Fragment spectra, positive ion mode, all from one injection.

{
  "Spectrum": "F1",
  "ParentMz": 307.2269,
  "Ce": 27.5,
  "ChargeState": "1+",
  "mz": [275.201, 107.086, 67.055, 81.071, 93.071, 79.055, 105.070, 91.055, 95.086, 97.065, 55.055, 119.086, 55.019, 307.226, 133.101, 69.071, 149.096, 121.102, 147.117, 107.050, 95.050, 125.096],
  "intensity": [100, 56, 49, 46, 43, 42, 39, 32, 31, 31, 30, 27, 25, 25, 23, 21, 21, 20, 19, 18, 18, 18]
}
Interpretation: The ion is C19H31O3+.
Structure candidates for C19H30O3 [M+H]+, most likely first: CCC=CCC1C(=O)C=CC1CCCCCCCC(=O)OC: 0.10 | not listed: 0.90
Annotated peaks: 55.019 C3H3O+ | 55.055 C4H7+ | 67.055 C5H7+ | 69.071 C5H9+ | 79.055 C6H7+ | 81.071 C6H9+ | 91.055 C7H7+ | 93.071 C7H9+ | 95.050 C6H7O+ | 95.086 C7H11+ | 97.065 C6H9O+ | 105.070 C8H9+ | 107.050 C7H7O+ | 107.086 C8H11+ | 119.086 C9H11+ | 121.102 C9H13+ | 125.096 C8H13O+ | 133.101 C10H13+ | 147.117 C11H15+ | 149.096 C10H13O+ | 275.201 C18H27O2+ loss of CH4O | 307.226 C19H31O3+ (precursor)

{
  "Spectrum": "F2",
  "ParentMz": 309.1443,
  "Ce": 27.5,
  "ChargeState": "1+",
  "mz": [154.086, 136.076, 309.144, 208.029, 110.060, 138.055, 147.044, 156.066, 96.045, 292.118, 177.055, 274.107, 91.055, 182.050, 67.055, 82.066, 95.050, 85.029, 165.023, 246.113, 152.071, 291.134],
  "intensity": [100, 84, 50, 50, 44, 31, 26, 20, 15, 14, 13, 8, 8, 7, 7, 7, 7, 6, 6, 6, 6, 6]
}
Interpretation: The ion is C15H21N2O5+.
Annotated peaks: 67.055 C5H7+ | 82.066 C5H8N+ | 85.029 C4H5O2+ | 91.055 C7H7+ | 95.050 C6H7O+ | 96.045 C5H6NO+ | 110.060 C6H8NO+ | 136.076 C8H10NO+ | 138.055 C7H8NO2+ | 147.044 C9H7O2+ | 152.071 C8H10NO2+ | 154.086 C8H12NO2+ | 156.066 C7H10NO3+ | 177.055 C10H9O3+ | 246.113 C14H16NO3+ loss of CH5NO2 | 274.107 C15H16NO4+ loss of H2O + NH3 | 291.134 C15H19N2O4+ loss of H2O | 292.118 C15H18NO5+ loss of NH3 | 309.144 C15H21N2O5+ (precursor)

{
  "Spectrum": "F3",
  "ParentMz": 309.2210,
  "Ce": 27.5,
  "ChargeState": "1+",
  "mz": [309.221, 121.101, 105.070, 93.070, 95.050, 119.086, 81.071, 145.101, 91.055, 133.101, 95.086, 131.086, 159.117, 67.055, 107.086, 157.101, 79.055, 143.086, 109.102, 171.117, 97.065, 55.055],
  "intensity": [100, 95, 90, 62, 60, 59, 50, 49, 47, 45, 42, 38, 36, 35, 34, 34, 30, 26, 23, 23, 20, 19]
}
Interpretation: The ion is C22H29O+.
Annotated peaks: 55.055 C4H7+ | 67.055 C5H7+ | 79.055 C6H7+ | 81.071 C6H9+ | 91.055 C7H7+ | 93.070 C7H9+ | 95.050 C6H7O+ | 95.086 C7H11+ | 97.065 C6H9O+ | 105.070 C8H9+ | 107.086 C8H11+ | 109.102 C8H13+ | 119.086 C9H11+ | 121.101 C9H13+ | 131.086 C10H11+ | 133.101 C10H13+ | 143.086 C11H11+ | 145.101 C11H13+ | 157.101 C12H13+ | 159.117 C12H15+ | 171.117 C13H15+ | 309.221 C22H29O+ (precursor)

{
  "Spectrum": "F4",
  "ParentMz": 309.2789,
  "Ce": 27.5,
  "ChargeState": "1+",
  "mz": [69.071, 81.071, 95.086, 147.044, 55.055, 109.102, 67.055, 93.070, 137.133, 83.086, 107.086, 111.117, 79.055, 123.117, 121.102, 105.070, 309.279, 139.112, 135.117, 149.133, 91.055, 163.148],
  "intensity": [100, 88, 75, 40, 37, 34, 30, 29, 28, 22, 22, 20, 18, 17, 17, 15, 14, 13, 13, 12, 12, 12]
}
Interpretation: The ion is C20H37O2+. Class: Fatty Acyls.
Annotated peaks: 55.055 C4H7+ | 67.055 C5H7+ | 69.071 C5H9+ | 79.055 C6H7+ | 81.071 C6H9+ | 83.086 C6H11+ | 91.055 C7H7+ | 93.070 C7H9+ | 95.086 C7H11+ | 105.070 C8H9+ | 107.086 C8H11+ | 109.102 C8H13+ | 111.117 C8H15+ | 121.102 C9H13+ | 123.117 C9H15+ | 135.117 C10H15+ | 137.133 C10H17+ | 139.112 C9H15O+ | 149.133 C11H17+ | 163.148 C12H19+ | 309.279 C20H37O2+ (precursor)

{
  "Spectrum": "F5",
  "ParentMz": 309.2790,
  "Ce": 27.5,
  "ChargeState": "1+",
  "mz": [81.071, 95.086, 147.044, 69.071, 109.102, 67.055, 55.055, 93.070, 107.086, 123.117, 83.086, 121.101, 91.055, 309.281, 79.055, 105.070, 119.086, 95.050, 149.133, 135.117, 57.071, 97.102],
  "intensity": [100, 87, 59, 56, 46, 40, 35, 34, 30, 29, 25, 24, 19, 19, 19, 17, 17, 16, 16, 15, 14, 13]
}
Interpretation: The ion is C20H37O2+. Class: Fatty Acyls.
Annotated peaks: 55.055 C4H7+ | 57.071 C4H9+ | 67.055 C5H7+ | 69.071 C5H9+ | 79.055 C6H7+ | 81.071 C6H9+ | 83.086 C6H11+ | 91.055 C7H7+ | 93.070 C7H9+ | 95.050 C6H7O+ | 95.086 C7H11+ | 97.102 C7H13+ | 105.070 C8H9+ | 107.086 C8H11+ | 109.102 C8H13+ | 119.086 C9H11+ | 121.101 C9H13+ | 123.117 C9H15+ | 135.117 C10H15+ | 149.133 C11H17+ | 309.281 C20H37O2+ (precursor)

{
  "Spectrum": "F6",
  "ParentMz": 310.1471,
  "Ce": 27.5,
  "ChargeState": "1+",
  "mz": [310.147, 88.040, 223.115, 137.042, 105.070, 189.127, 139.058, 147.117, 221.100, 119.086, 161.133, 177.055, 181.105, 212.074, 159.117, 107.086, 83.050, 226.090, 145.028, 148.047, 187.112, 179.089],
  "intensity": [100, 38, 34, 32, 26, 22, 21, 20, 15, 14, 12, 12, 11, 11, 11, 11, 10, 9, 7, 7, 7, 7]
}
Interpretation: The ion is C16H24NO3S+.
Annotated peaks: 83.050 C5H7O+ | 88.040 C3H6NO2+ | 105.070 C8H9+ | 107.086 C8H11+ | 119.086 C9H11+ | 137.042 C8H9S+ | 139.058 C8H11S+ | 145.028 C9H5O2+ | 147.117 C11H15+ | 159.117 C12H15+ | 161.133 C12H17+ | 177.055 C10H9O3+ | 179.089 C11H15S+ | 181.105 C11H17S+ | 187.112 C13H15O+ | 189.127 C13H17O+ | 212.074 C10H14NO2S+ loss of C6H10O | 221.100 C13H17OS+ loss of C3H7NO2 | 223.115 C13H19OS+ loss of C3H5NO2 | 226.090 C11H16NO2S+ loss of C5H8O | 310.147 C16H24NO3S+ (precursor)

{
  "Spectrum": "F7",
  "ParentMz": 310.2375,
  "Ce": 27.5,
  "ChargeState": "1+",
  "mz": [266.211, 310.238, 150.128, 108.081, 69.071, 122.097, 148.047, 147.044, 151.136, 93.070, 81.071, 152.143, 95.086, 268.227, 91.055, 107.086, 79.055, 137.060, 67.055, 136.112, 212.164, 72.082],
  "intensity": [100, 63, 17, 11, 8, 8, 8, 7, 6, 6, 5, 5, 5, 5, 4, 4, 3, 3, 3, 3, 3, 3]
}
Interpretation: The ion is C18H32NO3+.
Annotated peaks: 69.071 C5H9+ | 81.071 C6H9+ | 91.055 C7H7+ | 93.070 C7H9+ | 95.086 C7H11+ | 107.086 C8H11+ | 108.081 C7H10N+ | 122.097 C8H12N+ | 147.044 C9H7O2+ | 150.128 C10H16N+ | 152.143 C10H18N+ | 266.211 C16H28NO2+ loss of C2H4O | 268.227 C16H30NO2+ loss of C2H2O | 310.238 C18H32NO3+ (precursor)

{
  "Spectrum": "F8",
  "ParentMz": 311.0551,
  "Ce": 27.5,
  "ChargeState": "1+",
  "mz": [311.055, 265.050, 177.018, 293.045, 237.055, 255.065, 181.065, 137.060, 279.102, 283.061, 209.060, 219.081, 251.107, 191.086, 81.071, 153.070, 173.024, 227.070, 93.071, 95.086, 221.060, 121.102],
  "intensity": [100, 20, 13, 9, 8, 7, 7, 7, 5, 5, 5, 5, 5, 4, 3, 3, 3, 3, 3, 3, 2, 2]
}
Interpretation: The ion is C17H11O6+.
Annotated peaks: 177.018 C9H5O4+ | 181.065 C13H9O+ | 209.060 C14H9O2+ | 221.060 C15H9O2+ loss of C2H2O4 | 227.070 C14H11O3+ loss of C3O3 | 237.055 C15H9O3+ loss of C2H2O3 | 255.065 C15H11O4+ loss of C2O2 | 265.050 C16H9O4+ loss of CH2O2 | 283.061 C16H11O5+ loss of CO | 293.045 C17H9O5+ loss of H2O | 311.055 C17H11O6+ (precursor)

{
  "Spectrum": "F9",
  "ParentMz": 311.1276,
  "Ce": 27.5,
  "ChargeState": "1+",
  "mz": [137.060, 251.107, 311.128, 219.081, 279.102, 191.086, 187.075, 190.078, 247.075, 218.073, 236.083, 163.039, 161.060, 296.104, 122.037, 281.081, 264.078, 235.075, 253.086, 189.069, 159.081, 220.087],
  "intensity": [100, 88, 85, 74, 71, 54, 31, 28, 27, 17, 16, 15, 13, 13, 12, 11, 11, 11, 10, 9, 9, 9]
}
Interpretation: The ion is C19H19O4+.
Annotated peaks: 122.037 C7H6O2+• | 137.060 C8H9O2+ | 159.081 C11H11O+ | 161.060 C10H9O2+ | 163.039 C9H7O3+ | 187.075 C12H11O2+ | 189.069 C15H9+ | 190.078 C15H10+• | 191.086 C15H11+ | 218.073 C16H10O+• | 219.081 C16H11O+ loss of C3H8O3 | 235.075 C16H11O2+ loss of C3H8O2 | 236.083 C16H12O2+• | 247.075 C17H11O2+ loss of C2H8O2 | 251.107 C17H15O2+ loss of C2H4O2 | 253.086 C16H13O3+ loss of C3H6O | 264.078 C17H12O3+• | 279.102 C18H15O3+ loss of CH4O | 281.081 C17H13O4+ loss of C2H6 | 296.104 C18H16O4+• | 311.128 C19H19O4+ (precursor)

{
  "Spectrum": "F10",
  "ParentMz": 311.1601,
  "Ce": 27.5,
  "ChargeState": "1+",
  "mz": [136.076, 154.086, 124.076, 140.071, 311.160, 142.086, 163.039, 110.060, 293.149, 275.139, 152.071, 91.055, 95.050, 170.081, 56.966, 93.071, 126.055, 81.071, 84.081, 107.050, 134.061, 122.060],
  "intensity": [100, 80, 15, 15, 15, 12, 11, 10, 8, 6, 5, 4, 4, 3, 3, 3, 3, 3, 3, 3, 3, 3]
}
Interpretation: Likely formula C15H22N2O5 ([M+H]+, ion C15H23N2O5+).
Annotated peaks: 91.055 C7H7+ | 110.060 C6H8NO+ | 124.076 C7H10NO+ | 136.076 C8H10NO+ | 140.071 C7H10NO2+ | 142.086 C7H12NO2+ | 152.071 C8H10NO2+ | 154.086 C8H12NO2+ | 163.039 C9H7O3+ | 275.139 C15H19N2O3+ loss of 2 H2O | 311.160 C15H23N2O5+ (precursor)

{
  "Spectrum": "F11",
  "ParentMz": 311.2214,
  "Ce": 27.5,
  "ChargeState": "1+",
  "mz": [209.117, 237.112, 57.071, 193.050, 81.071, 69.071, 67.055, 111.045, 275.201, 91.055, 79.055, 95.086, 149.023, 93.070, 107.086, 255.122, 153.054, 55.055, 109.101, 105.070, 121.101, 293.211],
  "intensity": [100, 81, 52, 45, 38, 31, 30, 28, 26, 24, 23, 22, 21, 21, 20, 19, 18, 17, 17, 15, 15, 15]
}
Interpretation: The ion is C18H31O4+.
Annotated peaks: 55.055 C4H7+ | 57.071 C4H9+ | 67.055 C5H7+ | 69.071 C5H9+ | 79.055 C6H7+ | 81.071 C6H9+ | 91.055 C7H7+ | 93.070 C7H9+ | 95.086 C7H11+ | 105.070 C8H9+ | 107.086 C8H11+ | 109.101 C8H13+ | 111.045 C6H7O2+ | 121.101 C9H13+ | 153.054 C8H9O3+ | 209.117 C12H17O3+ | 275.201 C18H27O2+ loss of 2 H2O | 293.211 C18H29O3+ loss of H2O

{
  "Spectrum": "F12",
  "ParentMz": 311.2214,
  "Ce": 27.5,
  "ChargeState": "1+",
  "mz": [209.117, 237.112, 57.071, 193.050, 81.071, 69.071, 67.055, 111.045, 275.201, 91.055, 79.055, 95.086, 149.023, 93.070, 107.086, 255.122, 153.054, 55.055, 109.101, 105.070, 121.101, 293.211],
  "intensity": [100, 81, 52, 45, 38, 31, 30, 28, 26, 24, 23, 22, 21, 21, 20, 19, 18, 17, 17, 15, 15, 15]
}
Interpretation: The ion is C18H31O4+.
Annotated peaks: 55.055 C4H7+ | 57.071 C4H9+ | 67.055 C5H7+ | 69.071 C5H9+ | 79.055 C6H7+ | 81.071 C6H9+ | 91.055 C7H7+ | 93.070 C7H9+ | 95.086 C7H11+ | 105.070 C8H9+ | 107.086 C8H11+ | 109.101 C8H13+ | 111.045 C6H7O2+ | 121.101 C9H13+ | 153.054 C8H9O3+ | 209.117 C12H17O3+ | 275.201 C18H27O2+ loss of 2 H2O | 293.211 C18H29O3+ loss of H2O

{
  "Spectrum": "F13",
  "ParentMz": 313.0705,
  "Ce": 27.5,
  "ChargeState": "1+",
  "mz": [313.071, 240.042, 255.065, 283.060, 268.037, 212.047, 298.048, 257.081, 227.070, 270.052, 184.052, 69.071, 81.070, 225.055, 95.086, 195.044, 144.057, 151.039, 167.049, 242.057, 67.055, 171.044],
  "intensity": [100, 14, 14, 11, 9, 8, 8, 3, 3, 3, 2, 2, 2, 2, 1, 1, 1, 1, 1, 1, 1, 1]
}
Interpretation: Likely formula C17H12O6 ([M+H]+, ion C17H13O6+). Class: Isoflavonoids.
Structure candidates for C17H12O6 [M+H]+, most likely first: fujikinetin, COc1cc2c(=O)c(-c3ccc4c(c3)OCO4)coc2cc1O: 0.11 | not listed: 0.89
Annotated peaks: 67.055 C5H7+ | 151.039 C8H7O3+ | 167.049 C12H7O+ | 171.044 C11H7O2+ | 184.052 C12H8O2+• | 195.044 C13H7O2+ | 212.047 C13H8O3+• | 225.055 C14H9O3+ loss of C3H4O3 | 227.070 C14H11O3+ loss of C3H2O3 | 240.042 C14H8O4+• | 255.065 C15H11O4+ loss of C2H2O2 | 257.081 C15H13O4+ loss of C2O2 | 268.037 C15H8O5+• | 270.052 C15H10O5+• | 283.060 C16H11O5+ loss of CH2O | 298.048 C16H10O6+• | 313.071 C17H13O6+ (precursor)

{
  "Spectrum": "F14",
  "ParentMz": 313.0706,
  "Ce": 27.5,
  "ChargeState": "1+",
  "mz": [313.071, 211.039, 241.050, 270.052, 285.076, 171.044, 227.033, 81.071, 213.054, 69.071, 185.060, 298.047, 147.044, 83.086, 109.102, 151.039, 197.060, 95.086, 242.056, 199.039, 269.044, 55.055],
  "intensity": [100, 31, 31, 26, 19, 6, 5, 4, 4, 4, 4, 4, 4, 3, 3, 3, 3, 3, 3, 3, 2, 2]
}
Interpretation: Likely formula C17H12O6 ([M+H]+, ion C17H13O6+).
Structure candidates for C17H12O6 [M+H]+, most likely first: 4-Deoxybryaquinone, COC1=CC(=O)C(=O)c2oc3c(c21)COc1cc(OC)ccc1-3: 0.07 | Aflatoxin b1, COc1cc2c(c3oc(=O)c4c(c13)CCC4=O)C1C=COC1O2: 0.03 | not listed: 0.90
Annotated peaks: 147.044 C9H7O2+ | 151.039 C8H7O3+ | 171.044 C11H7O2+ | 185.060 C12H9O2+ | 197.060 C13H9O2+ | 199.039 C12H7O3+ | 211.039 C13H7O3+ | 213.054 C13H9O3+ | 227.033 C13H7O4+ loss of C4H6O2 | 241.050 C14H9O4+ loss of C3H4O2 | 269.044 C15H9O5+ loss of C2H4O | 270.052 C15H10O5+• | 285.076 C16H13O5+ loss of CO | 298.047 C16H10O6+• | 313.071 C17H13O6+ (precursor)

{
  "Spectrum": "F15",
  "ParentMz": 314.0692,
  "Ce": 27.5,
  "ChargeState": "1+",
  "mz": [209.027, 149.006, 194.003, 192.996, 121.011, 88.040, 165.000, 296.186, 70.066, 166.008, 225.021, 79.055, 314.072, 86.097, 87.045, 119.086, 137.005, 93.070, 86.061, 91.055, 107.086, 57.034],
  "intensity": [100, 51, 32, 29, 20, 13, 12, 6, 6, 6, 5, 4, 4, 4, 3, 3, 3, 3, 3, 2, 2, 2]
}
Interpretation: Likely formula C13H15NO6S ([M+H]+, ion C13H16NO6S+).
Annotated peaks: 70.066 C4H8N+ | 88.040 C3H6NO2+ | 121.011 C7H5S+ | 149.006 C8H5OS+ | 165.000 C8H5O2S+ | 192.996 C9H5O3S+ | 194.003 C9H6O3S+• | 209.027 C10H9O3S+ | 225.021 C10H9O4S+ loss of C3H7NO2 | 314.072 C13H16NO6S+ (precursor)

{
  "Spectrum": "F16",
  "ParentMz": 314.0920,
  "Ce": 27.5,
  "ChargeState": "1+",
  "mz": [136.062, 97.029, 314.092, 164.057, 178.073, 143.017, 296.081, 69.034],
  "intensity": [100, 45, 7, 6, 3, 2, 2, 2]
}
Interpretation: Putatively 5'-Deoxy-5'-(methylsulfinyl)adenosine (C11H15N5O4S, [M+H]+): CS(=O)CC1OC(n2cnc3c(N)ncnc32)C(O)C1O. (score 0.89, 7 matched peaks).
Annotated peaks: 69.034 C4H5O+ | 97.029 C5H5O2+ | 136.062 C5H6N5+ protonated adenine | 143.017 C6H7O2S+ | 164.057 C6H6N5O+ | 178.073 C7H8N5O+ | 314.092 C11H16N5O4S+ (precursor)

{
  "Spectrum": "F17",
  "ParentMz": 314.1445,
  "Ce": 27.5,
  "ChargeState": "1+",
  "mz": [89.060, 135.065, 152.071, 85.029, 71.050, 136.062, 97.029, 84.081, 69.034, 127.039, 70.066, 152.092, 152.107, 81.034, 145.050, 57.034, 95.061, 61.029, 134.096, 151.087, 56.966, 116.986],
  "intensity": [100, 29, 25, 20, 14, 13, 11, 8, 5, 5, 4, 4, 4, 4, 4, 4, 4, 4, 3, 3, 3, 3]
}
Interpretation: The ion is C11H24NO9+.
Annotated peaks: 69.034 C4H5O+ | 71.050 C4H7O+ | 81.034 C5H5O+ | 85.029 C4H5O2+ | 89.060 C4H9O2+ | 97.029 C5H5O2+ | 127.039 C6H7O3+ | 135.065 C5H11O4+ | 152.071 C8H10NO2+ | 152.092 C5H14NO4+ | 152.107 C9H14NO+

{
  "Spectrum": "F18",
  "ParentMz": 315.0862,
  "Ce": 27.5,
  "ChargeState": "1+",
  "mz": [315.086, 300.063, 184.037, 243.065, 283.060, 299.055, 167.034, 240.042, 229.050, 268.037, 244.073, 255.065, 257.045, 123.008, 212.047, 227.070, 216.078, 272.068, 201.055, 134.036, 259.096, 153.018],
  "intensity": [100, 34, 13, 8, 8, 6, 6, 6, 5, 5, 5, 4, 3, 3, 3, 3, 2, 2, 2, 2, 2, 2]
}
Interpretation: [M+H]+, C17H14O6, COc1ccc(-c2coc3cc(O)c(OC)cc3c2=O)cc1O, Odoratin [level 2]. Compound class: Isoflavonoids.
Annotated peaks: 167.034 C8H7O4+ | 184.037 C8H8O5+• | 201.055 C12H9O3+ | 227.070 C14H11O3+ loss of C3H4O3 | 229.050 C13H9O4+ loss of C4H6O2 | 240.042 C14H8O4+• | 243.065 C14H11O4+ loss of C3H4O2 | 244.073 C14H12O4+• | 255.065 C15H11O4+ loss of C2H4O2 | 257.045 C14H9O5+ loss of C3H6O | 259.096 C15H15O4+ loss of C2O2 | 268.037 C15H8O5+• | 283.060 C16H11O5+ loss of CH4O | 299.055 C16H11O6+ loss of CH4 | 300.063 C16H12O6+• | 315.086 C17H15O6+ (precursor)

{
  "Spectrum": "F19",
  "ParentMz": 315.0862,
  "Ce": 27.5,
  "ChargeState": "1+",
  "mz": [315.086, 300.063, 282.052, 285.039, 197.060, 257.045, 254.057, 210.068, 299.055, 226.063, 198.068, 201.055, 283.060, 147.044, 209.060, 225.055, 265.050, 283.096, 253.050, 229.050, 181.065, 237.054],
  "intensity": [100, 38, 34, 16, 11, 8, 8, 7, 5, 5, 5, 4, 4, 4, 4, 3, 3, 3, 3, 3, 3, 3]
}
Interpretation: Likely formula C17H14O6 ([M+H]+, ion C17H15O6+).
Annotated peaks: 147.044 C9H7O2+ | 181.065 C13H9O+ | 197.060 C13H9O2+ | 198.068 C13H10O2+• | 201.055 C12H9O3+ | 209.060 C14H9O2+ | 210.068 C14H10O2+• | 225.055 C14H9O3+ loss of C3H6O3 | 226.063 C14H10O3+• | 229.050 C13H9O4+ loss of C4H6O2 | 237.054 C15H9O3+ loss of C2H6O3 | 253.050 C15H9O4+ loss of C2H6O2 | 254.057 C15H10O4+• | 257.045 C14H9O5+ loss of C3H6O | 265.050 C16H9O4+ loss of CH6O2 | 282.052 C16H10O5+• | 283.060 C16H11O5+ loss of CH4O | 285.039 C15H9O6+ loss of C2H6 | 299.055 C16H11O6+ loss of CH4 | 300.063 C16H12O6+• | 315.086 C17H15O6+ (precursor)

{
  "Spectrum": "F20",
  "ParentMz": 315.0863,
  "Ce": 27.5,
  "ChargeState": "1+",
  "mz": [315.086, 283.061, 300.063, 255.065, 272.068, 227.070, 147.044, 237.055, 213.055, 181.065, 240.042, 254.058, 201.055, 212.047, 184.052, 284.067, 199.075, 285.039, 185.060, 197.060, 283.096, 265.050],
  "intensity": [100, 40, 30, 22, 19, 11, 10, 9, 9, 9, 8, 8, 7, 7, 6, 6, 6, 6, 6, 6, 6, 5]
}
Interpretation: Level 3: related to the [M+H]+ ion of 3,4,6-trimethoxyphenanthrene-2,7-diol, COc1cc2c(ccc3cc(O)c(OC)c(OC)c32)cc1O, with +O -H2 (+13.9793 Da). Ion C17H15O6+, neutral C17H14O6. The formula is firmer than the structure.
Annotated peaks: 147.044 C9H7O2+ | 181.065 C13H9O+ | 197.060 C13H9O2+ | 199.075 C13H11O2+ | 212.047 C13H8O3+• | 213.055 C13H9O3+ | 227.070 C14H11O3+ loss of C3H4O3 | 237.055 C15H9O3+ loss of C2H6O3 | 240.042 C14H8O4+• | 254.058 C15H10O4+• | 255.065 C15H11O4+ loss of C2H4O2 | 272.068 C15H12O5+• | 283.061 C16H11O5+ loss of CH4O | 285.039 C15H9O6+ loss of C2H6 | 300.063 C16H12O6+• | 315.086 C17H15O6+ (precursor)

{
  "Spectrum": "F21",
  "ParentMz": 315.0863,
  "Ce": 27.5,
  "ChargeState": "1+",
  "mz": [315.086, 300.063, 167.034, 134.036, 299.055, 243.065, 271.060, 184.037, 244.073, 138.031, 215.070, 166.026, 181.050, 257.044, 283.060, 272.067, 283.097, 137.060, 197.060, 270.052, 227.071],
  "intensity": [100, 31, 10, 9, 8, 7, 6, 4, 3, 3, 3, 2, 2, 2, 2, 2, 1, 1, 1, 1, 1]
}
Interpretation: Level 3: C17H14O6 | [M+H]+ | Odoratin or isomer | c1(OC)ccc(-c2coc3cc(O)c(OC)cc3c2=O)cc1O. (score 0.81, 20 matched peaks).
Annotated peaks: 134.036 C8H6O2+• | 167.034 C8H7O4+ | 184.037 C8H8O5+• | 215.070 C13H11O3+ | 227.071 C14H11O3+ loss of C3H4O3 | 243.065 C14H11O4+ loss of C3H4O2 | 257.044 C14H9O5+ loss of C3H6O | 271.060 C15H11O5+ loss of C2H4O | 283.060 C16H11O5+ loss of CH4O | 299.055 C16H11O6+ loss of CH4 | 300.063 C16H12O6+• | 315.086 C17H15O6+ (precursor)

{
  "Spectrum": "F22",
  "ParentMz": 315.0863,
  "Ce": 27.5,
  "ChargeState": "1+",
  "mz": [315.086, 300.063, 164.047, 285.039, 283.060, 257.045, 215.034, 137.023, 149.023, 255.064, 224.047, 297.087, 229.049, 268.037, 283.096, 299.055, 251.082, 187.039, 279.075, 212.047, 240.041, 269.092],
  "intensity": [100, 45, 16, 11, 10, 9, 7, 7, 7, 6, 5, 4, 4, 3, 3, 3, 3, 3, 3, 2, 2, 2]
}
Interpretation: Likely formula C17H14O6 ([M+H]+, ion C17H15O6+).
Structure candidates for C17H14O6 [M+H]+, most likely first: COc1cc(-c2coc3cc(O)ccc3c2=O)c(OC)cc1O (in silico): 0.15 | not listed: 0.85
Annotated peaks: 137.023 C7H5O3+ | 149.023 C8H5O3+ | 164.047 C9H8O3+• | 187.039 C11H7O3+ | 215.034 C12H7O4+ | 224.047 C14H8O3+• | 229.049 C13H9O4+ loss of C4H6O2 | 257.045 C14H9O5+ loss of C3H6O | 283.060 C16H11O5+ loss of CH4O | 285.039 C15H9O6+ loss of C2H6 | 299.055 C16H11O6+ loss of CH4 | 300.063 C16H12O6+• | 315.086 C17H15O6+ (precursor)

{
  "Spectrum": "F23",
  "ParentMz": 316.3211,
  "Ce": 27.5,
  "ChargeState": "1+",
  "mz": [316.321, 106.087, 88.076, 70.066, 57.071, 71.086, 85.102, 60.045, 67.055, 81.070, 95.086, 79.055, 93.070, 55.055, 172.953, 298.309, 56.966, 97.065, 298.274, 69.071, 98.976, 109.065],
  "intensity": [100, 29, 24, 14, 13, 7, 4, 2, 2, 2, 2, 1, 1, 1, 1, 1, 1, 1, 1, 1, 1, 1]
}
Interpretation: The ion is C19H42NO2+.
Annotated peaks: 57.071 C4H9+ | 67.055 C5H7+ | 71.086 C5H11+ | 79.055 C6H7+ | 81.070 C6H9+ | 85.102 C6H13+ | 95.086 C7H11+ | 316.321 C19H42NO2+ (precursor)

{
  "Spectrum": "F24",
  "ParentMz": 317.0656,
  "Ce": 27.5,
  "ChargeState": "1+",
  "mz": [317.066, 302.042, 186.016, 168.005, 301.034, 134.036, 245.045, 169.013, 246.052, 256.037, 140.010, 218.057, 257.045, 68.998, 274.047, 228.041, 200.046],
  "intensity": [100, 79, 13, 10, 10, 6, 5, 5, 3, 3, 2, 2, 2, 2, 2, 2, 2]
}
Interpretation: C16H12O7, [M+H]+: 6-Methoxyluteolin or an isomer (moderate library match). COc1c(O)cc2oc(-c3ccc(O)c(O)c3)cc(=O)c2c1O. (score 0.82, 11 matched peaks).
Annotated peaks: 68.998 C3HO2+ | 168.005 C7H4O5+• | 169.013 C7H5O5+ | 186.016 C7H6O6+• | 301.034 C15H9O7+ loss of CH4 | 302.042 C15H10O7+• | 317.066 C16H13O7+ (precursor)

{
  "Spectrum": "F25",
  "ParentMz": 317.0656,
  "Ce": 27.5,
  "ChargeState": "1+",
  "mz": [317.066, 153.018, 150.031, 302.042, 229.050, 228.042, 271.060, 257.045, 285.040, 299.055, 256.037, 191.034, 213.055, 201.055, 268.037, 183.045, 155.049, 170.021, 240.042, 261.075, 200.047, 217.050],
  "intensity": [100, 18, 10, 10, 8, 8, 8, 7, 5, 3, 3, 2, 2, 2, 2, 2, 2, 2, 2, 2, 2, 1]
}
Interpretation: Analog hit: Koparin | COc1ccc(-c2coc3cc(O)ccc3c2=O)c(O)c1O | [M+H]+ | delta +15.9949 | +O. Formula C16H12O7, [M+H]+. Suggests an extra oxygen (hydroxylated or oxidized form). The scaffold is a hypothesis.
Annotated peaks: 150.031 C8H6O3+• | 153.018 C7H5O4+ | 155.049 C11H7O+ | 201.055 C12H9O3+ | 213.055 C13H9O3+ | 217.050 C12H9O4+ | 228.042 C13H8O4+• | 229.050 C13H9O4+ loss of C3H4O3 | 256.037 C14H8O5+• | 257.045 C14H9O5+ loss of C2H4O2 | 261.075 C14H13O5+ loss of C2O2 | 268.037 C15H8O5+• | 271.060 C15H11O5+ loss of CH2O2 | 285.040 C15H9O6+ loss of CH4O | 302.042 C15H10O7+• | 317.066 C16H13O7+ (precursor)

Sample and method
Organism listed for the study: Wisteria sinensis
Mass spectrometer: Q Exactive
Project: Reference metabolome of Wisteria sinensis, several tissues, redundant spectra removed
